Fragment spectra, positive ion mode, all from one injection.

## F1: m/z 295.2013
148.0758=0.01 [C9H10NO+] / 162.0916=0.01 [C10H12NO+] / 208.1333=0.01 [C12H18NO2+ (loss of C4H9NO)] / 232.1696=0.02 [C15H22NO+ (loss of CH5NO2)] / 232.9281=0.01 / 242.1540=0.01 [C16H20NO+ (loss of 2 H2O + NH3)] / 250.9386=0.01 / 259.1805=0.02 [C16H23N2O+ (loss of 2 H2O)] /
260.1637=0.03 [C16H22NO2+ (loss of H2O + NH3)] / 261.1675=0.01 / 277.1907=0.16 [C16H25N2O2+ (loss of H2O)] / 278.1950=0.03 / 295.2010=1.00 [C16H27N2O3+ precursor]
What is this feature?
C16H27N2O3+ fits the precursor and fragments; [M+H]+ of C16H26N2O3. Structure not assigned. It comes off at 151 s.

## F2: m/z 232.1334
75.0443=0.18 [C3H7O2+] / 79.0545=0.07 [C6H7+] / 84.9598=0.08 / 91.0542=0.07 [C7H7+] / 93.0708=0.08 [C7H9+] / 95.0492=0.25 [C6H7O+] / 105.0711=0.09 / 107.0491=0.13 [C7H7O+] /
112.0758=0.53 [C6H10NO+] / 121.0648=0.99 [C8H9O+] / 122.0696=0.06 / 139.0967=0.06 / 145.1012=0.38 [C11H13+ (loss of C3H5NO2)] / 159.1192=0.06 / 163.1118=1.00 [C11H15O+ (loss of C3H3NO)] / 164.1156=0.07 /
173.0962=0.88 [C12H13O+ (loss of C2H5NO)] / 187.1144=0.12 / 202.0860=0.10 [C12H12NO2+ (loss of C2H6)] / 210.9507=0.09 / 215.1106=0.09 / 232.1334=0.64 [C14H18NO2+ precursor]
What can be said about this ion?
Composition C14H18NO2+; not identified further. Confidence 0.98. It comes off at 157 s.

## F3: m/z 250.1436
84.9598=0.06 / 93.0699=0.07 [C7H9+] / 95.0492=0.41 [C6H7O+] / 105.0701=0.04 [C8H9+] / 107.0493=0.04 [C7H7O+] / 112.0757=0.79 [C6H10NO+] / 113.0598=0.06 [C6H9O2+] / 113.0790=0.06 /
121.0648=1.00 [C8H9O+] / 122.0681=0.09 / 136.1120=0.16 [C9H14N+] / 137.1157=0.05 / 145.1011=0.12 [C11H13+] / 163.1118=0.31 [C11H15O+ (loss of C3H5NO2)] / 173.0964=0.06 [C12H13O+ (loss of C2H7NO2)] / 187.1117=0.05 [C13H15O+ (loss of CH5NO2)] /
232.1333=0.95 [C14H18NO2+ (loss of H2O)] / 233.1366=0.17
Which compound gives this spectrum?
Composition C14H20NO3+; not identified further. Confidence 1.00. It comes off at 157 s.

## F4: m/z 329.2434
81.0707=0.06 [C6H9+] / 85.0286=0.18 [C4H5O2+] / 89.1074=0.92 [C4H13N2+] / 107.0490=0.08 [C7H7O+] / 121.0660=0.05 / 121.1025=0.08 / 135.1169=0.14 [C10H15+] / 145.1031=0.09 /
163.1117=0.27 [C11H15O+] / 173.0963=0.11 [C12H13O+] / 181.1245=0.06 / 191.1092=0.08 / 227.1280=1.00 [C12H19O4+] / 228.1315=0.18 / 240.1596=0.13 [C13H22NO3+ (loss of C4H11NO)] / 241.1436=0.16 [C13H21O4+ (loss of C4H12N2)] /
293.2267=0.06 / 294.2105=0.19 / 311.2326=0.26 [C17H31N2O3+ (loss of H2O)] / 312.1803=0.23 / 312.2399=0.06 / 329.2473=0.06 [C17H33N2O4+ precursor]
Best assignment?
Ion C17H33N2O4+, likely [M+H]+ of C17H32N2O4; structure open. Confidence 0.73. It comes off at 170 s.

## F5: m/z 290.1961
81.0701=0.18 [C6H9+] / 84.9598=0.17 / 95.0500=0.10 [C6H7O+] / 95.0863=0.06 [C7H11+] / 97.0654=0.05 [C6H9O+] / 99.0449=0.11 [C5H7O2+] / 107.0869=0.13 / 109.0660=0.11 /
109.1026=0.13 / 111.0806=0.25 [C7H11O+] / 121.0662=0.10 / 121.1024=0.05 / 123.0817=0.05 / 149.0975=0.06 / 153.0931=0.13 / 169.0860=0.78 /
185.1175=0.18 [C10H17O3+] / 195.1016=1.00 [C11H15O3+ (loss of C3H13NO2)] / 196.1076=0.15 / 227.1279=0.79 [C12H19O4+ (loss of C2H9NO)] / 228.1349=0.14 / 268.0164=0.09
Annotation?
Ion C14H28NO5+, likely [M+NH4]+ of C14H24O5; structure open. Confidence 0.93. It comes off at 171 s.

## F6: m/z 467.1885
110.0725=0.05 / 261.1474=0.05 / 305.1353=1.00 [C15H22NaO5+] / 306.1387=0.19 / 467.1871=0.24 [C21H32NaO10+ precursor]
What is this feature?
Ion C21H32NaO10+, likely [M+Na]+ of C21H32O10; structure open. Confidence 0.98. It comes off at 182 s.

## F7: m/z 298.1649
81.0709=0.04 [C6H9+] / 96.0445=0.12 [C5H6NO+] / 124.0757=0.19 [C7H10NO+] / 150.0550=0.12 [C8H8NO2+] / 192.1380=0.11 [C12H18NO+] / 208.1365=0.17 / 210.1490=0.07 [C12H20NO2+ (loss of C3H4O3)] / 220.1333=0.43 [C13H18NO2+ (loss of C2H6O3)] /
221.1368=0.08 / 238.1438=1.00 [C13H20NO3+ (loss of C2H4O2)] / 239.1470=0.18 / 248.1284=0.10 [C14H18NO3+ (loss of CH6O2)] / 250.1436=0.13 [C14H20NO3+ (loss of CH4O2)] / 252.1591=0.29 [C14H22NO3+ (loss of CH2O2)] / 253.1671=0.05 / 264.1591=0.32 /
266.1387=0.08 [C14H20NO4+ (loss of CH4O)] / 279.2061=0.15 / 280.2151=0.05 / 282.1693=0.23 / 298.1648=0.34 [C15H24NO5+ precursor]
Annotation?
Composition C15H24NO5+; not identified further. Confidence 0.96. It comes off at 191 s.

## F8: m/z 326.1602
81.0707=0.21 [C6H9+] / 95.0865=0.17 [C7H11+] / 96.0444=0.25 [C5H6NO+] / 132.0444=0.43 [C8H6NO+] / 149.0981=0.16 / 160.0394=0.33 [C9H6NO2+] / 163.0390=0.48 [C9H7O3+] / 164.0450=0.19 /
166.0518=0.17 / 202.1230=0.27 [C13H16NO+] / 220.1367=0.36 / 230.1212=0.41 / 248.1279=1.00 [C14H18NO3+ (loss of C2H6O3)] / 258.1122=0.23 [C15H16NO3+ (loss of CH8O3)] / 262.1435=0.24 [C15H20NO3+ (loss of CH2O2 + H2O)] / 266.1385=0.33 [C14H20NO4+ (loss of C2H4O2)] /
268.1910=0.33 / 276.1235=0.27 [C15H18NO4+ (loss of CH6O2)] / 280.1537=0.51 [C15H22NO4+ (loss of CH2O2)] / 307.1703=0.23 / 308.1537=0.81 / 310.2064=0.43
What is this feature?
Composition C16H24NO6+; not identified further. Confidence 0.97. It comes off at 192 s.

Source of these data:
Organism: Zea mays with Bacillus subtilis
Acquired on: Q-Exactive
Preparation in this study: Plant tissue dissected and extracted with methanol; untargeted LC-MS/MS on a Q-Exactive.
Treatment: Bacillus subtilis inoculation
Material: corn plant tissue
Extract: methanol
Study: Corn-Bacillus Interaction V
